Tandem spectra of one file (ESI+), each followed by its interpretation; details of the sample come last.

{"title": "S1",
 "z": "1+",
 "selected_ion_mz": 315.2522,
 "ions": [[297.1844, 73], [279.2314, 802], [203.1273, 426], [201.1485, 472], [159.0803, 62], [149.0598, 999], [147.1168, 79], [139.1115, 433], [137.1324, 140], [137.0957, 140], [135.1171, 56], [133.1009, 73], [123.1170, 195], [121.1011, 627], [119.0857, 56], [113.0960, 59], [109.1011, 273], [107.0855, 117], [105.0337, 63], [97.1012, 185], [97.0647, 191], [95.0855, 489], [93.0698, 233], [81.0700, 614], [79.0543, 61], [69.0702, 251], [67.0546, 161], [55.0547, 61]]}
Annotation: Tentative: FA 18:1;O2 (C18H34O4, [M+H]+). It comes off at 352 s.
Fragment ions: 55.0547 C4H7+; 67.0546 C5H7+; 69.0702 C5H9+; 79.0543 C6H7+; 81.0700 C6H9+; 93.0698 C7H9+; 95.0855 C7H11+; 97.1012 C7H13+; 105.0337 C7H5O+; 107.0855 C8H11+; 109.1011 C8H13+; 113.0960 C7H13O+; 119.0857 C9H11+; 121.1011 C9H13+; 123.1170 C9H15+; 133.1009 C10H13+; 135.1171 C10H15+; 137.1324 C10H17+; 147.1168 C11H15+; 279.2314 C18H31O2+ (2 H2O lost)

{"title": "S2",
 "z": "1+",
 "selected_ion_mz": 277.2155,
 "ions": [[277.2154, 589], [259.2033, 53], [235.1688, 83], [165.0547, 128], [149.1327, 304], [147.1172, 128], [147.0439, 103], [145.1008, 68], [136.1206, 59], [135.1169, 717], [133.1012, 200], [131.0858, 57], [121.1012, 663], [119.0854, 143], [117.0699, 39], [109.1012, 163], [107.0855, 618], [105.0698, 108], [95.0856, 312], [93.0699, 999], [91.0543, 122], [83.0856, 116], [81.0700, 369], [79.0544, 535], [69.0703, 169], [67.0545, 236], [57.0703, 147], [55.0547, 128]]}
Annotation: Composition C18H29O2+; not identified further. Likely class: Fatty Acyls. It comes off at 353 s.
Fragment ions: 55.0547 C4H7+; 57.0703 C4H9+; 67.0545 C5H7+; 69.0703 C5H9+; 79.0544 C6H7+; 81.0700 C6H9+; 83.0856 C6H11+; 91.0543 C7H7+; 93.0699 C7H9+; 95.0856 C7H11+; 105.0698 C8H9+; 107.0855 C8H11+; 109.1012 C8H13+; 119.0854 C9H11+; 121.1012 C9H13+; 131.0858 C10H11+; 133.1012 C10H13+; 135.1169 C10H15+; 145.1008 C11H13+; 147.1172 C11H15+; 149.1327 C11H17+; 235.1688 C15H23O2+ (C3H6 lost); 277.2154 C18H29O2+ (precursor)

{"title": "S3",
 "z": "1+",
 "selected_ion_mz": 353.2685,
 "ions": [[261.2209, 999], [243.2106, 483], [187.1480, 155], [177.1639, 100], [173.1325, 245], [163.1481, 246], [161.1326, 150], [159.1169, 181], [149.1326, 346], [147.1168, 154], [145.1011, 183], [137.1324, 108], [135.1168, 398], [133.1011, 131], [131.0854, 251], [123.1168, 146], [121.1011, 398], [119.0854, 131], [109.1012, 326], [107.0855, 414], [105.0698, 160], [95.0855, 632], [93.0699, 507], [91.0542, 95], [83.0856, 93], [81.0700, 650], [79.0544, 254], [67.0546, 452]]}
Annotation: Lipid MG 18:3 (C21H36O4, [M+H]+); chains and positions are not fixed. It comes off at 354 s.
Fragment ions: 67.0546 C5H7+; 79.0544 C6H7+; 81.0700 C6H9+; 83.0856 C6H11+; 91.0542 C7H7+; 93.0699 C7H9+; 95.0855 C7H11+; 105.0698 C8H9+; 107.0855 C8H11+; 109.1012 C8H13+; 119.0854 C9H11+; 121.1011 C9H13+; 123.1168 C9H15+; 131.0854 C10H11+; 133.1011 C10H13+; 135.1168 C10H15+; 137.1324 C10H17+; 145.1011 C11H13+; 147.1168 C11H15+; 149.1326 C11H17+; 159.1169 C12H15+; 161.1326 C12H17+; 163.1481 C12H19+; 173.1325 C13H17+; 177.1639 C13H21+; 187.1480 C14H19+; 243.2106 C18H27+; 261.2209 C18H29O+ (C3H8O3 lost)

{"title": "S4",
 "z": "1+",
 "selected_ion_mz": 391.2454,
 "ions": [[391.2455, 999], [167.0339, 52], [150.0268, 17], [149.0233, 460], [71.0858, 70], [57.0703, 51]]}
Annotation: Ion C21H36NaO5+, likely [M+Na]+ of C21H36O5; structure open. Another ion of the same compound would help confirm this. It comes off at 355 s.
Fragment ions: 57.0703 C4H9+; 71.0858 C5H11+; 149.0233 C8H5O3+; 167.0339 C8H7O4+; 391.2455 C21H36NaO5+ (precursor)

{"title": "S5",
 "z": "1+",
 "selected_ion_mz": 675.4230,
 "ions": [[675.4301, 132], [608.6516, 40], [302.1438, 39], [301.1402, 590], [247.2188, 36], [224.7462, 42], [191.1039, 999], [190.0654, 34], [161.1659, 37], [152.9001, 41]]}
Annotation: No confident match or formula. It comes off at 356 s.

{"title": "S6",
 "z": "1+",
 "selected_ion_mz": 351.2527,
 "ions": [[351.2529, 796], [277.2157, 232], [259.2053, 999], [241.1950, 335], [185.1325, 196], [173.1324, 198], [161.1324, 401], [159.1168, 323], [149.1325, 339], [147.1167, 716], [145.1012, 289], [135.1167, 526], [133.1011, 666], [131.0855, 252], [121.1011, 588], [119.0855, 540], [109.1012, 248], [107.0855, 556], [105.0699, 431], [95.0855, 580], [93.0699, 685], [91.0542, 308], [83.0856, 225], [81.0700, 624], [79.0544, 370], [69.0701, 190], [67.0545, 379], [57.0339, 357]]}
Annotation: Composition C21H35O4+; not identified further. It comes off at 356 s.
Fragment ions: 57.0339 C3H5O+; 67.0545 C5H7+; 69.0701 C5H9+; 79.0544 C6H7+; 81.0700 C6H9+; 83.0856 C6H11+; 91.0542 C7H7+; 93.0699 C7H9+; 95.0855 C7H11+; 105.0699 C8H9+; 107.0855 C8H11+; 109.1012 C8H13+; 119.0855 C9H11+; 121.1011 C9H13+; 131.0855 C10H11+; 133.1011 C10H13+; 135.1167 C10H15+; 145.1012 C11H13+; 147.1167 C11H15+; 149.1325 C11H17+; 159.1168 C12H15+; 161.1324 C12H17+; 173.1324 C13H17+; 185.1325 C14H17+; 241.1950 C18H25+; 259.2053 C18H27O+ (C3H8O3 lost); 277.2157 C18H29O2+ (C3H6O2 lost); 351.2529 C21H35O4+ (precursor)

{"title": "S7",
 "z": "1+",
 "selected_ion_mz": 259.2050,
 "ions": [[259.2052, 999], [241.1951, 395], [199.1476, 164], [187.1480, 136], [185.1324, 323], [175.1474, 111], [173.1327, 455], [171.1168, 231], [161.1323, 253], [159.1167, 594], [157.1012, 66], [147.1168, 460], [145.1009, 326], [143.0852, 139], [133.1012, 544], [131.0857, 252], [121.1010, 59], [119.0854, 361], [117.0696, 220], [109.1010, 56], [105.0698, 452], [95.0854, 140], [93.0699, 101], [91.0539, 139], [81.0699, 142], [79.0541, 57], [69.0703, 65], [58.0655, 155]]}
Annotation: Composition C18H27O+; not identified further. Likely class: Fatty Acyls. Co-elutes with S6, which gives this ion as a fragment: possibly formed in the source. It comes off at 356 s.
Fragment ions: 69.0703 C5H9+; 79.0541 C6H7+; 81.0699 C6H9+; 91.0539 C7H7+; 93.0699 C7H9+; 95.0854 C7H11+; 105.0698 C8H9+; 109.1010 C8H13+; 117.0696 C9H9+; 119.0854 C9H11+; 121.1010 C9H13+; 131.0857 C10H11+; 133.1012 C10H13+; 143.0852 C11H11+; 145.1009 C11H13+; 147.1168 C11H15+; 157.1012 C12H13+; 159.1167 C12H15+; 161.1323 C12H17+ (C6H10O lost); 171.1168 C13H15+ (C5H12O lost); 173.1327 C13H17+ (C5H10O lost); 175.1474 C13H19+ (C5H8O lost); 185.1324 C14H17+ (C4H10O lost); 187.1480 C14H19+ (C4H8O lost); 199.1476 C15H19+ (C3H8O lost); 241.1951 C18H25+ (H2O lost); 259.2052 C18H27O+ (precursor)

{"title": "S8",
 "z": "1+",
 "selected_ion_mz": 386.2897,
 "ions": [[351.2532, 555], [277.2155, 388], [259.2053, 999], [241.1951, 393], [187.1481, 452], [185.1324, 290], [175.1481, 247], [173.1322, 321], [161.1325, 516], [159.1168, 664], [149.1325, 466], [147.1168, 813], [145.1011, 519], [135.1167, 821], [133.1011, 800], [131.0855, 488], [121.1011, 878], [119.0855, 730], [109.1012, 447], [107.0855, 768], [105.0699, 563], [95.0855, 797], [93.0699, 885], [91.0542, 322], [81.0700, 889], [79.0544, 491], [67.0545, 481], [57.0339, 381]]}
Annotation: Composition C21H40NO5+; not identified further. It comes off at 357 s.
Fragment ions: 57.0339 C3H5O+; 67.0545 C5H7+; 79.0544 C6H7+; 81.0700 C6H9+; 91.0542 C7H7+; 93.0699 C7H9+; 95.0855 C7H11+; 105.0699 C8H9+; 107.0855 C8H11+; 109.1012 C8H13+; 119.0855 C9H11+; 121.1011 C9H13+; 131.0855 C10H11+; 133.1011 C10H13+; 135.1167 C10H15+; 145.1011 C11H13+; 147.1168 C11H15+; 149.1325 C11H17+; 159.1168 C12H15+; 161.1325 C12H17+; 173.1322 C13H17+; 175.1481 C13H19+; 185.1324 C14H17+; 187.1481 C14H19+; 241.1951 C18H25+; 259.2053 C18H27O+; 277.2155 C18H29O2+; 351.2532 C21H35O4+ (H2O + NH3 lost)

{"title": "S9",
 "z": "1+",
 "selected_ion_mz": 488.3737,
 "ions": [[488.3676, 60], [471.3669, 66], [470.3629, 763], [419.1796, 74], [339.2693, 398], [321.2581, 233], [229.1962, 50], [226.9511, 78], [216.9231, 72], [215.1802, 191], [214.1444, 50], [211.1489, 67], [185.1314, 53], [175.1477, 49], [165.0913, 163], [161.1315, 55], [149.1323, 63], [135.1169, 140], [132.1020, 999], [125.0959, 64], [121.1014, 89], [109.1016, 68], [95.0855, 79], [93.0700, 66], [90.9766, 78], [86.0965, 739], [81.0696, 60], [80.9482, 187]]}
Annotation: Composition C30H50NO4+; not identified further. It comes off at 358 s.
Fragment ions: 81.0696 C6H9+; 86.0965 C5H12N+; 93.0700 C7H9+; 95.0855 C7H11+; 109.1016 C8H13+; 121.1014 C9H13+; 125.0959 C8H13O+; 132.1020 C6H14NO2+; 135.1169 C10H15+; 149.1323 C11H17+; 161.1315 C12H17+; 165.0913 C10H13O2+; 175.1477 C13H19+; 211.1489 C16H19+; 214.1444 C11H20NO3+; 215.1802 C16H23+; 339.2693 C24H35O+; 470.3629 C30H48NO3+ (H2O lost); 488.3676 C30H50NO4+ (precursor)

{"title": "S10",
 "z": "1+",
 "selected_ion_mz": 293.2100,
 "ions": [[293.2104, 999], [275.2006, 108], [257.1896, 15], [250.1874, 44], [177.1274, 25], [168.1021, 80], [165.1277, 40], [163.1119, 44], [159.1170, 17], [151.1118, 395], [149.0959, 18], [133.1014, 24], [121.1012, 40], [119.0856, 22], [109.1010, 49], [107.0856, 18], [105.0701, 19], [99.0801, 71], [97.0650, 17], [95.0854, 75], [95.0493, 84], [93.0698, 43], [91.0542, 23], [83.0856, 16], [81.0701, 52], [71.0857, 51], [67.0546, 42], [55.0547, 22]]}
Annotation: Composition C18H29O3+; not identified further. It comes off at 359 s.
Fragment ions: 55.0547 C4H7+; 67.0546 C5H7+; 71.0857 C5H11+; 81.0701 C6H9+; 83.0856 C6H11+; 91.0542 C7H7+; 93.0698 C7H9+; 95.0493 C6H7O+; 95.0854 C7H11+; 97.0650 C6H9O+; 99.0801 C6H11O+; 105.0701 C8H9+; 107.0856 C8H11+; 109.1010 C8H13+; 119.0856 C9H11+; 121.1012 C9H13+; 133.1014 C10H13+; 149.0959 C10H13O+; 151.1118 C10H15O+; 159.1170 C12H15+; 163.1119 C11H15O+; 165.1277 C11H17O+; 177.1274 C12H17O+; 275.2006 C18H27O2+ (H2O lost); 293.2104 C18H29O3+ (precursor)

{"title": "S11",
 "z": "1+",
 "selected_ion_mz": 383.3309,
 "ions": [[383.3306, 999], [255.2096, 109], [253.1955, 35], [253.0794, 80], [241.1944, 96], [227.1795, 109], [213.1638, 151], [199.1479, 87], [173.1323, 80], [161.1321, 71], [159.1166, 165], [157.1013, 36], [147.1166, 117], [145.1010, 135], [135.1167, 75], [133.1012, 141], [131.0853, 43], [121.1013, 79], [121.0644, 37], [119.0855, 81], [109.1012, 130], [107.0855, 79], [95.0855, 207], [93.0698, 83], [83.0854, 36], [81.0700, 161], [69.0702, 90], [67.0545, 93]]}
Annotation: Composition C27H43O+; not identified further. Likely class: Steroids and steroid derivatives. It comes off at 359 s.
Fragment ions: 67.0545 C5H7+; 69.0702 C5H9+; 81.0700 C6H9+; 83.0854 C6H11+; 93.0698 C7H9+; 95.0855 C7H11+; 107.0855 C8H11+; 109.1012 C8H13+; 119.0855 C9H11+; 121.0644 C8H9O+; 121.1013 C9H13+; 131.0853 C10H11+; 133.1012 C10H13+; 135.1167 C10H15+; 145.1010 C11H13+; 147.1166 C11H15+; 157.1013 C12H13+; 159.1166 C12H15+; 161.1321 C12H17+; 173.1323 C13H17+; 199.1479 C15H19+; 213.1638 C16H21+; 227.1795 C17H23+; 241.1944 C18H25+; 253.1955 C19H25+; 255.2096 C19H27+; 383.3306 C27H43O+ (precursor)

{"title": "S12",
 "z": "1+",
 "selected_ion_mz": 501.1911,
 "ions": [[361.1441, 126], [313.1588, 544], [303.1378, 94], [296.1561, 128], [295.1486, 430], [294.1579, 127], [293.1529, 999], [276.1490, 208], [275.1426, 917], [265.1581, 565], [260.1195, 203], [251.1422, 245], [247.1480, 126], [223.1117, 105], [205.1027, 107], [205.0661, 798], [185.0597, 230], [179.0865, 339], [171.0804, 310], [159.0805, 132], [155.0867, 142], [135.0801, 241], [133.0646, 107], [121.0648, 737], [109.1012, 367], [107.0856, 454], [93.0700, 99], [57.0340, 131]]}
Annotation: [M+H]+ of Fluticasone propionate (C25H31F3O5S); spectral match. C1(O)CC2(C)C(CC(C)C2(OC(=O)CC)C(=O)SCF)C2CC(F)C3=CC(=O)C=CC3(C)C12F. It comes off at 360 s.
Fragment ions: 57.0340 C3H5O+; 107.0856 C8H11+; 109.1012 C8H13+; 121.0648 C8H9O+; 133.0646 C9H9O+; 135.0801 C9H11O+; 155.0867 C9H12FO+; 159.0805 C11H11O+; 171.0804 C12H11O+; 179.0865 C11H12FO+; 251.1422 C18H19O+; 265.1581 C19H21O+; 275.1426 C20H19O+; 293.1529 C20H21O2+

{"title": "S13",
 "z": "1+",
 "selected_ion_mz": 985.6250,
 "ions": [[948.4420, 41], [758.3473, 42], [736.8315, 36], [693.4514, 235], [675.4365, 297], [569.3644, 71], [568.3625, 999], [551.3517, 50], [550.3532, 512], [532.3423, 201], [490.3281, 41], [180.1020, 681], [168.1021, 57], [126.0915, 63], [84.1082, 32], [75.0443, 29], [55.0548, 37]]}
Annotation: No confident match or formula. It comes off at 361 s.

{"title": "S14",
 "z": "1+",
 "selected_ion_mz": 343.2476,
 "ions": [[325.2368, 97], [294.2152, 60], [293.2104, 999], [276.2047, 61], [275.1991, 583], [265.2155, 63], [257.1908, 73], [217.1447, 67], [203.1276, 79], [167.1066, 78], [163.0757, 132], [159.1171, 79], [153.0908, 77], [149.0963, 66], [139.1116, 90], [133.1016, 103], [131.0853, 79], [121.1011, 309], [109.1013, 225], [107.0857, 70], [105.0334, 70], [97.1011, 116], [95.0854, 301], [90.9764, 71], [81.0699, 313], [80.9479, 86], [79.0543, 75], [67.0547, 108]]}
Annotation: Ion C19H35O5+, likely [M+H]+ of C19H34O5; structure open. It comes off at 361 s.
Fragment ions: 67.0547 C5H7+; 79.0543 C6H7+; 81.0699 C6H9+; 95.0854 C7H11+; 97.1011 C7H13+; 105.0334 C7H5O+; 107.0857 C8H11+; 109.1013 C8H13+; 121.1011 C9H13+; 131.0853 C10H11+; 133.1016 C10H13+; 139.1116 C9H15O+; 149.0963 C10H13O+; 153.0908 C9H13O2+; 159.1171 C12H15+; 163.0757 C10H11O2+; 167.1066 C10H15O2+; 203.1276 C10H19O4+; 257.1908 C18H25O+ (CH10O4 lost); 265.2155 C17H29O2+ (C2H6O3 lost); 275.1991 C18H27O2+ (CH8O3 lost); 293.2104 C18H29O3+ (CH6O2 lost); 325.2368 C19H33O4+ (H2O lost)
Candidates for C19H34O5 [M+H]+, with the chance of each: 13-Hydroxy-9-methoxy-10-oxo-11-octadecenoic acid, CCCCCC(O)C=CC(=O)C(CCCCCCCC(=O)O)OC (0.09); none of these (0.91)

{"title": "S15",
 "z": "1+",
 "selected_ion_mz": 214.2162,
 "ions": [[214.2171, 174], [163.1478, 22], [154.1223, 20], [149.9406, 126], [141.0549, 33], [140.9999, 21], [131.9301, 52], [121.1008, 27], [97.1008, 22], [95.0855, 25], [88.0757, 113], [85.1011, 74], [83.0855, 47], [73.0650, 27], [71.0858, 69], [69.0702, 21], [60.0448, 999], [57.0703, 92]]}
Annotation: Ion C13H28NO+, likely [M+H]+ of C13H27NO; structure open. It comes off at 361 s.
Fragment ions: 57.0703 C4H9+; 60.0448 C2H6NO+; 71.0858 C5H11+; 83.0855 C6H11+; 85.1011 C6H13+; 88.0757 C4H10NO+; 214.2171 C13H28NO+ (precursor)
Candidates for C13H27NO [M+H]+, with the chance of each: N-(9-methyldecyl)acetamide, CC(=O)NCCCCCCCCC(C)C (0.19); N-undecylacetamide, CCCCCCCCCCCNC(C)=O (in silico) (0.03); none of these (0.78)

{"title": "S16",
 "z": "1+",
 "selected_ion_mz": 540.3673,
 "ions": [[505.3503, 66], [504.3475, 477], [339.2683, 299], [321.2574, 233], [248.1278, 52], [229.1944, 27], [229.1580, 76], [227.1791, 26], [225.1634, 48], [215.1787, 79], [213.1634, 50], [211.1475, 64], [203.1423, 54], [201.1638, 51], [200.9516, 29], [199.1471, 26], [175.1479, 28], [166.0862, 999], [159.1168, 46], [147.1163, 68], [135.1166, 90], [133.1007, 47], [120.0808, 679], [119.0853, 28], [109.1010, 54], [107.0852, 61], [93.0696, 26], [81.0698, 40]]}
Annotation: Phe-DCA, C33H49NO5, [M+H]+, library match (level 2). SMILES C1C(O)CCC2(C)C1CCC1C2CC(O)C2(C)C(C(C)CCC(=O)NC(Cc3ccccc3)C(=O)O)CCC12 The spectrum does not separate it from Phenylalanine conjugated chenodeoxycholic acid (CC(CCC(=O)NC(Cc1ccccc1)C(=O)O)C1CCC2C3C(O)CC4CC(O)CCC4(C)C3CCC12C). It comes off at 363 s.
Fragment ions: 81.0698 C6H9+; 93.0696 C7H9+; 107.0852 C8H11+; 109.1010 C8H13+; 119.0853 C9H11+; 120.0808 C8H10N+; 133.1007 C10H13+; 135.1166 C10H15+; 147.1163 C11H15+; 159.1168 C12H15+; 166.0862 C9H12NO2+; 175.1479 C13H19+; 199.1471 C15H19+; 201.1638 C15H21+; 203.1423 C14H19O+; 211.1475 C16H19+; 213.1634 C16H21+; 215.1787 C16H23+; 225.1634 C17H21+; 227.1791 C17H23+; 229.1580 C16H21O+; 229.1944 C17H25+; 248.1278 C14H18NO3+; 321.2574 C24H33+; 339.2683 C24H35O+; 504.3475 C33H46NO3+ (2 H2O lost)

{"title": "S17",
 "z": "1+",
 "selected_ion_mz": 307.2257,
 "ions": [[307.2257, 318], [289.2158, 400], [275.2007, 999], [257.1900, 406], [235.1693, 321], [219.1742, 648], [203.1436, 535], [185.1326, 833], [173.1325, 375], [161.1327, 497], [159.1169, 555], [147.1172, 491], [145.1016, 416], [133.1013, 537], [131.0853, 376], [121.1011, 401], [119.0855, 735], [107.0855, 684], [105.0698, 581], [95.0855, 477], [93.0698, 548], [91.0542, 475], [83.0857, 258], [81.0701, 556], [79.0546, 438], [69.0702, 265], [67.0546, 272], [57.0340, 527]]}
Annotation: Composition C19H31O3+; not identified further. It comes off at 364 s.
Fragment ions: 57.0340 C3H5O+; 67.0546 C5H7+; 69.0702 C5H9+; 79.0546 C6H7+; 81.0701 C6H9+; 83.0857 C6H11+; 91.0542 C7H7+; 93.0698 C7H9+; 95.0855 C7H11+; 105.0698 C8H9+; 107.0855 C8H11+; 119.0855 C9H11+; 121.1011 C9H13+; 131.0853 C10H11+; 133.1013 C10H13+; 145.1016 C11H13+; 147.1172 C11H15+; 159.1169 C12H15+; 161.1327 C12H17+; 173.1325 C13H17+; 203.1436 C14H19O+; 219.1742 C15H23O+ (C4H8O2 lost); 235.1693 C15H23O2+ (C4H8O lost); 257.1900 C18H25O+ (CH6O2 lost); 275.2007 C18H27O2+ (CH4O lost); 289.2158 C19H29O2+ (H2O lost); 307.2257 C19H31O3+ (precursor)

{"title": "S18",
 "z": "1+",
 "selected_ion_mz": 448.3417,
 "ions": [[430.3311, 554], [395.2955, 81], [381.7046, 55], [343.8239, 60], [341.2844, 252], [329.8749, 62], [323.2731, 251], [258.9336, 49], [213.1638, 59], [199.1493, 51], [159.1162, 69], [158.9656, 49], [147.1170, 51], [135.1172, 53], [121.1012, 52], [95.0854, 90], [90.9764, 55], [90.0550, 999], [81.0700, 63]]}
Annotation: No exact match. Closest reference: Lithocholyl-proline, CC(CCC(=O)N1CCCC1C(=O)O)C1CCC2C3CCC4CC(O)CCC4(C)C3CCC12C ([M+H]+ 474.3578), shifted by -26.0157 (-C2H2). Formula C27H45NO4, [M+H]+. The formula is firmer than the structure. It comes off at 366 s.
Fragment ions: 81.0700 C6H9+; 90.0550 C3H8NO2+; 95.0854 C7H11+; 121.1012 C9H13+; 135.1172 C10H15+; 147.1170 C11H15+; 159.1162 C12H15+; 213.1638 C16H21+; 323.2731 C24H35+; 341.2844 C24H37O+; 430.3311 C27H44NO3+ (H2O lost)

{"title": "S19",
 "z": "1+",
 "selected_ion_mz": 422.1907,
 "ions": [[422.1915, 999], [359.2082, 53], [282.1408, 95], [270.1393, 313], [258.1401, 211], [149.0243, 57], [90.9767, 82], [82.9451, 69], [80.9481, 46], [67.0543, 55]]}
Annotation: Unassigned. It comes off at 368 s.

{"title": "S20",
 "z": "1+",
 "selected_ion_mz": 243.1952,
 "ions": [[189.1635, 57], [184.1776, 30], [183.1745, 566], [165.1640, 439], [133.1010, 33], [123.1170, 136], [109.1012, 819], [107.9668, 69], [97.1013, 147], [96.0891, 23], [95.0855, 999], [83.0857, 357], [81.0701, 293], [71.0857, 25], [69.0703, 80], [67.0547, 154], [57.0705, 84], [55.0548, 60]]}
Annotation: Composition C14H27O3+; not identified further. It comes off at 372 s.
Fragment ions: 55.0548 C4H7+; 57.0705 C4H9+; 67.0547 C5H7+; 69.0703 C5H9+; 81.0701 C6H9+; 83.0857 C6H11+; 95.0855 C7H11+; 97.1013 C7H13+; 109.1012 C8H13+; 123.1170 C9H15+; 165.1640 C12H21+ (C2H6O3 lost); 183.1745 C12H23O+ (C2H4O2 lost); 189.1635 C14H21+ (3 H2O lost)
Candidates for C14H26O3 [M+H]+, with the chance of each: [(Z)-12-hydroxydodec-9-enyl] acetate, CC(=O)OCCCCCCCCC=CCCO (0.15); none of these (0.85)

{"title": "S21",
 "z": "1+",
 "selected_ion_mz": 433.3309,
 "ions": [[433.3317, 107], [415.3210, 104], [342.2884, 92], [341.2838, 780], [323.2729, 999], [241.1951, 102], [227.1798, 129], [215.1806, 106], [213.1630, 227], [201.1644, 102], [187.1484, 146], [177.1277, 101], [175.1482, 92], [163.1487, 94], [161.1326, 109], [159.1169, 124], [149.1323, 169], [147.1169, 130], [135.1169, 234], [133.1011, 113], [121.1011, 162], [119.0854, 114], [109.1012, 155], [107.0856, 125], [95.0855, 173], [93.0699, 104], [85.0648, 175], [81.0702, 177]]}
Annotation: Composition C27H45O4+; not identified further. It comes off at 374 s.
Fragment ions: 81.0702 C6H9+; 85.0648 C5H9O+; 93.0699 C7H9+; 95.0855 C7H11+; 107.0856 C8H11+; 109.1012 C8H13+; 119.0854 C9H11+; 121.1011 C9H13+; 133.1011 C10H13+; 135.1169 C10H15+; 147.1169 C11H15+; 149.1323 C11H17+; 159.1169 C12H15+; 161.1326 C12H17+; 163.1487 C12H19+; 175.1482 C13H19+; 177.1277 C12H17O+; 187.1484 C14H19+; 201.1644 C15H21+; 213.1630 C16H21+; 227.1798 C17H23+; 241.1951 C18H25+; 323.2729 C24H35+; 341.2838 C24H37O+ (C3H8O3 lost); 415.3210 C27H43O3+ (H2O lost); 433.3317 C27H45O4+ (precursor)

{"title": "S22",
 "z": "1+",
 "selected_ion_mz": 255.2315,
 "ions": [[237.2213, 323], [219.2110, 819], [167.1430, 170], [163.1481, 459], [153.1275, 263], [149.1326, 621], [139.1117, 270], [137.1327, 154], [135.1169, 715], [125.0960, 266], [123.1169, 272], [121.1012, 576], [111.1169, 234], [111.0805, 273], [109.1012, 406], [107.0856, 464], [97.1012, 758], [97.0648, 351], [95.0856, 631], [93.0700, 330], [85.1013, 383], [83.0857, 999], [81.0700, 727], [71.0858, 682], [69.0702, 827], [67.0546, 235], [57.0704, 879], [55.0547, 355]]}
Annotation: Composition C16H31O2+; not identified further. It comes off at 379 s.
Fragment ions: 55.0547 C4H7+; 57.0704 C4H9+; 67.0546 C5H7+; 69.0702 C5H9+; 71.0858 C5H11+; 81.0700 C6H9+; 83.0857 C6H11+; 85.1013 C6H13+; 93.0700 C7H9+; 95.0856 C7H11+; 97.0648 C6H9O+; 97.1012 C7H13+; 107.0856 C8H11+; 109.1012 C8H13+; 111.0805 C7H11O+; 111.1169 C8H15+; 121.1012 C9H13+; 123.1169 C9H15+; 125.0960 C8H13O+; 135.1169 C10H15+; 137.1327 C10H17+; 139.1117 C9H15O+; 153.1275 C10H17O+; 167.1430 C11H19O+ (C5H12O lost); 219.2110 C16H27+ (2 H2O lost); 237.2213 C16H29O+ (H2O lost)

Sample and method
Source: Homo sapiens
Mass spectrometer: Q Exactive
Sample: material: stool; treatment: stored in buffer; method: C18 RP UHPLC positive, Q Exactive
Project: Neurogerm Core buffer-stored samples.
Accession: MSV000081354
